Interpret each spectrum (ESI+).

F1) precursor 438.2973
dominant (above 20% of base peak):
438.298 [precursor], 420.290, 284.294 [C18H38NO+], 266.284 [C18H36N+]
intermediate (5-20%):
364.261 [C18H39NO4P+ loss of C3H6O2], 155.010 [C3H8O5P+], 84.081 [C5H10N+]
Interpretation: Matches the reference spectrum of LPE O-16:1: C21H44NO6P, ion [M+H]+. Compound class: ether lysophosphatidylethanolamine. Elutes at 308 s.

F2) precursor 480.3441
dominant (above 20% of base peak):
480.345 [precursor], 184.073 [C5H15NO4P+], 125.000 [C2H6O4P+], 104.107 [C5H14NO+], 86.096 [C5H12N+]
intermediate (5-20%):
240.099 [C8H19NO5P+], 181.026 [C5H10O5P+]
Interpretation: Composition C24H51NO6P+; not identified further. Class: Glycerophospholipids. Elutes at 311 s.

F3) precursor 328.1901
dominant (above 20% of base peak):
328.190 [precursor], 313.167 [C19H23NO3+•], 286.143 [C17H20NO3+ loss of C3H6], 285.135 [C17H19NO3+•]
intermediate (5-20%):
312.159 [C19H22NO3+ loss of CH4], 284.128 [C17H18NO3+ loss of C3H8], 268.133 [C17H18NO2+ loss of C3H8O]
minor (below 5%):
270.112
Interpretation: Composition C20H26NO3+; not identified further. Elutes at 311 s.

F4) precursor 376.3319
dominant (above 20% of base peak):
376.332 [precursor], 112.087 [C5H10N3+], 95.060 [C5H7N2+]
minor (below 5%):
358.321 [C23H40N3+ loss of H2O], 102.091
Interpretation: C23H42N3O+; most likely C23H41N3O as [M+H]+. No structure assigned. Class: Fatty Acyls. Elutes at 311 s.

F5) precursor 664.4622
dominant (above 20% of base peak):
277.216 [C18H29O2+], 233.190, 177.112 [C8H17O4+], 133.086 [C6H13O3+], 89.060 [C4H9O2+], 87.044 [C4H7O2+]
intermediate (5-20%):
664.469 [precursor], 647.437 [C34H63O11+ loss of NH3], 321.241 [C20H33O3+], 209.117 [C12H17O3+], 165.091 [C10H13O2+], 147.080 [C10H11O+], 131.070 [C6H11O3+], 121.065 [C8H9O+]
minor (below 5%):
535.312, 259.206, 221.138 [C10H21O5+], 191.106 [C12H15O2+], 175.096 [C8H15O4+], 163.112 [C11H15O+], 149.096 [C10H13O+]
Interpretation: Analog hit: Nonoxynol-9 | CCCCCCCCCc1ccc(OCCOCCOCCOCCOCCOCCOCCOCCOCCO)cc1 | [M+NH4]+ | delta +30.0106 | +CH2O. Likely C34H62O11, observed as [M+NH4]+. The formula is firmer than the structure. Elutes at 313 s.

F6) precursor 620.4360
dominant (above 20% of base peak):
277.216 [C18H29O2+], 233.190 [C16H25O+], 133.086 [C6H13O3+], 89.060 [C4H9O2+]
intermediate (5-20%):
620.439 [precursor], 603.411 [C32H59O10+ loss of NH3], 321.241, 177.111 [C8H17O4+], 165.091 [C10H13O2+], 147.080 [C10H11O+], 131.070 [C6H11O3+], 121.065 [C8H9O+], 87.044 [C4H7O2+]
minor (below 5%):
474.652, 444.330, 340.773, 259.204, 177.126, 175.095, 135.061, 120.096, 112.925
Interpretation: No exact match. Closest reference: Nonoxynol-9, CCCCCCCCCc1ccc(OCCOCCOCCOCCOCCOCCOCCOCCOCCO)cc1 ([M+NH4]+ 634.4525), shifted by -14.0157 (-CH2). Likely C32H58O10, observed as [M+NH4]+. Reads as one CH2 fewer (demethylated form or lower homolog). The formula is firmer than the structure. Elutes at 315 s.

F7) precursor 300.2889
dominant (above 20% of base peak):
300.289 [precursor], 90.055 [C3H8NO2+]
intermediate (5-20%):
85.101 [C6H13+]
Interpretation: C18H38NO2+; most likely C18H37NO2 as [M+H]+. No structure assigned. Class: Carboxylic acids and derivatives. Elutes at 315 s.

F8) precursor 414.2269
dominant (above 20% of base peak):
119.085 [C9H11+]
intermediate (5-20%):
263.127 [C15H19O4+], 135.080 [C9H11O+], 111.044 [C6H7O2+], 83.049 [C5H7O+]
minor (below 5%):
133.065, 107.085 [C8H11+], 85.028
Interpretation: Composition C24H32NO5+; not identified further. Elutes at 317 s.

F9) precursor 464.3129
dominant (above 20% of base peak):
464.314 [precursor], 446.302 [C23H45NO5P+ loss of H2O], 310.310 [C20H40NO+], 292.299 [C20H38N+]
intermediate (5-20%):
390.277 [C20H41NO4P+ loss of C3H6O2], 155.010 [C3H8O5P+], 98.984 [H4O4P+], 95.085 [C7H11+], 84.081 [C5H10N+]
minor (below 5%):
173.021, 109.101 [C8H13+], 83.086, 81.070 [C6H9+]
Interpretation: C23H47NO6P+; most likely C23H46NO6P as [M+H]+. No structure assigned. Class: Glycerophospholipids. Elutes at 317 s.
Ranked candidates for C23H46NO6P [M+H]+: CCCCCC=CCC=CCCCCCCCCNCCOP(=O)(O)OCC(O)CO (in silico) (0.13); not listed (0.87)

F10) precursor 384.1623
dominant (above 20% of base peak):
384.162 [precursor], 252.069 [C12H14NO3S+]
intermediate (5-20%):
177.091 [C11H13O2+]
minor (below 5%):
178.032 [C9H8NOS+]
Interpretation: C22H26NO3S+; most likely C22H25NO3S as [M+H]+. No structure assigned. Elutes at 320 s.

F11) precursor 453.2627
dominant (above 20% of base peak):
435.253 [C28H35O4+ loss of H2O], 417.242 [C28H33O3+ loss of 2 H2O], 393.206 [C25H29O4+ loss of C3H8O], 365.211 [C24H29O3+ loss of C4H8O2], 347.201 [C24H27O2+], 323.163 [C21H23O3+]
intermediate (5-20%):
389.247 [C27H33O2+ loss of CH2O2 + H2O], 375.195 [C25H27O3+ loss of C3H10O2], 364.203, 363.195 [C24H27O3+ loss of C4H10O2], 351.159 [C22H23O4+], 333.147, 332.177, 323.200 [C22H27O2+], 321.148 [C21H21O3+], 309.184 [C21H25O2+], 305.153 [C21H21O2+], 287.164 [C18H23O3+], 281.117 [C18H17O3+], 263.106 [C18H15O2+], 251.143 [C18H19O+], 245.153 [C16H21O2+], 231.138 [C15H19O2+], 227.143 [C16H19O+], 217.122 [C14H17O2+], 203.106 [C13H15O2+], 179.107 [C11H15O2+], 175.112 [C12H15O+]
Interpretation: Composition C28H37O5+; not identified further. Elutes at 327 s.

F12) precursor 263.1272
dominant (above 20% of base peak):
133.065 [C9H9O+], 95.049 [C6H7O+]
intermediate (5-20%):
263.127 [precursor], 173.096 [C12H13O+ loss of C3H6O3], 113.060 [C6H9O2+], 83.049 [C5H7O+]
minor (below 5%):
135.081 [C9H11O+], 129.055 [C6H9O3+], 85.029
Interpretation: Composition C15H19O4+; not identified further. Elutes at 329 s.

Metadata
Organism: Homo sapiens
Instrument: Q Exactive
Material: tooth powder
Extract: methanol-water (1:1)
Method: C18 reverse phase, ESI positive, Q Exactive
Clinical group: no disease reported
Title: phase2 1000 teeth
